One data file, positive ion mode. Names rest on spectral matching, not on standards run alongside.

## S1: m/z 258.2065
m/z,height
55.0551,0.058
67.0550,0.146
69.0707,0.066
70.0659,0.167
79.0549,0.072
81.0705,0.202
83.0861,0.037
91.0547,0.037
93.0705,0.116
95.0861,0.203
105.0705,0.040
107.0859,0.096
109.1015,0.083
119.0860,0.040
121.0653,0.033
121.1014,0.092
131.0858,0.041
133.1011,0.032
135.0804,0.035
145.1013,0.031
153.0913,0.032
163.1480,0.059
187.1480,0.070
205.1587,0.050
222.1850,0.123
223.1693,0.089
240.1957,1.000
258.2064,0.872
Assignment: Likely formula C14H27NO3 ([M+H]+, ion C14H28NO3+). Confidence 0.95. Energy setting: 27.5.
Structure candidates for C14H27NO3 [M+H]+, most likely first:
- CC1NC(CCCCCCCC(=O)O)CCC1O (46%)
- something else (54%)

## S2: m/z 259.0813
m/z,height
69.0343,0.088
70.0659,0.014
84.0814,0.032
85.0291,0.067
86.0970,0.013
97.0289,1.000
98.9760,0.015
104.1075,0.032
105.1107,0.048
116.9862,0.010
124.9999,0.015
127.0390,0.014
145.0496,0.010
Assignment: Composition C11H15O7+; not identified further. Confidence 1.00. Energy setting: 27.5.

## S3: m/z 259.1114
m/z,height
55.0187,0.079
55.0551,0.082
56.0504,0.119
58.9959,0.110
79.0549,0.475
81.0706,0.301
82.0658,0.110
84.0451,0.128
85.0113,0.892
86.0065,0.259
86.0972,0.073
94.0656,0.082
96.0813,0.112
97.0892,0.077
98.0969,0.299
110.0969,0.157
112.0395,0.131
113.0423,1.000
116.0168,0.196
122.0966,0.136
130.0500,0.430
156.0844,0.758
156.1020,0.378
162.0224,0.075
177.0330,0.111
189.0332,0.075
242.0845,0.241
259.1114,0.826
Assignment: Likely formula C11H18N2O3S ([M+H]+, ion C11H19N2O3S+). Confidence 0.77. Energy setting: 27.5.

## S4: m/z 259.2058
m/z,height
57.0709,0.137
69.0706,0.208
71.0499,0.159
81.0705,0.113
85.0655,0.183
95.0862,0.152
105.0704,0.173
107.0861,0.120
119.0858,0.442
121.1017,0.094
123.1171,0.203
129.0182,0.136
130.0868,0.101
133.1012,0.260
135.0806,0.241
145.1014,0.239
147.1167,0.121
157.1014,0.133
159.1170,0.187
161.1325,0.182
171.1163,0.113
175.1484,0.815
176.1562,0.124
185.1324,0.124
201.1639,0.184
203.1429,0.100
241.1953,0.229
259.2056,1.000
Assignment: Composition C18H27O+; not identified further. Confidence 1.00. Energy setting: 27.5.

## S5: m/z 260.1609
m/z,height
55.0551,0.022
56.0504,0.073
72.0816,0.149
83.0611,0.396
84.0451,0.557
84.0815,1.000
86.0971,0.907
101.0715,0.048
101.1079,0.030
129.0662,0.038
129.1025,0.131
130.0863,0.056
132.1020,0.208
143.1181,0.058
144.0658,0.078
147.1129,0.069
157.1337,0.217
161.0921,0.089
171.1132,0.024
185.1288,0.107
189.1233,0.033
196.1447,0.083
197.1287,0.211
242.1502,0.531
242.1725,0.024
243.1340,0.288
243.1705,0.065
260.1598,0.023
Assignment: Likely formula C11H21N3O4 ([M+H]+, ion C11H22N3O4+). Confidence 0.98. Energy setting: 27.5.
Structure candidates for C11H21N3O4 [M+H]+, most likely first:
- Gln-Ile, CCC(C)C(NC(=O)C(N)CCC(N)=O)C(=O)O (32%)
- Gln-Leu, CC(C)CC(NC(=O)C(N)CCC(N)=O)C(=O)O (4%)
- something else (64%)

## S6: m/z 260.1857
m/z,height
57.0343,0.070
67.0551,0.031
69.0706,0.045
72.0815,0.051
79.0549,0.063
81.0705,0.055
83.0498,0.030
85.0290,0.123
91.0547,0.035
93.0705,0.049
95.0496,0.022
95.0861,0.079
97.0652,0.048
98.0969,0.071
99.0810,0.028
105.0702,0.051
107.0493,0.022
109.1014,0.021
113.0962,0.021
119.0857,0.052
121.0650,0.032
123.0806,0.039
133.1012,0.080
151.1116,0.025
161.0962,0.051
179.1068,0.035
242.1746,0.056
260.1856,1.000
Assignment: Composition C13H26NO4+; not identified further. Confidence 0.99. Energy setting: 27.5.

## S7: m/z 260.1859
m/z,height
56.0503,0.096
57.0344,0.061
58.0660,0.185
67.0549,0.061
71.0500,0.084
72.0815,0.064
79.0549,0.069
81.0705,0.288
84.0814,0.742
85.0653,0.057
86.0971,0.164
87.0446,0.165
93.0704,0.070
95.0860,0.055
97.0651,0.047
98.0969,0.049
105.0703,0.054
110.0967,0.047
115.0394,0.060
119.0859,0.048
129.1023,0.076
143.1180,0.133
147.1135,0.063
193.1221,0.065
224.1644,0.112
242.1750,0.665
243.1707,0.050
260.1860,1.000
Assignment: Composition C13H26NO4+; not identified further. Confidence 0.99. Energy setting: 27.5.

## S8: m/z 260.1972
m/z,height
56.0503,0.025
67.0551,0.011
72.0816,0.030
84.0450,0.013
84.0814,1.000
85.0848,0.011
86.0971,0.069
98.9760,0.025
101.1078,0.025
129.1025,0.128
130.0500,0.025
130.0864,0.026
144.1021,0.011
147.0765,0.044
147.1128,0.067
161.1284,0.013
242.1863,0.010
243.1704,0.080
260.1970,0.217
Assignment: H-Lys-Leu-OH, C12H25N3O3, [M+H]+, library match (level 2). SMILES CC(C)CC(NC(=O)C(N)CCCCN)C(=O)O The isomer Lysyl-Isoleucine (CCC(C)C(NC(=O)C(N)CCCCN)C(=O)O) fits about as well. Energy setting: 27.5.

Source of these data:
Study organism: Pinellia ternata
MS platform: Q Exactive
Data set: Reference metabolome of Pinellia ternata, several tissues, redundant spectra removed
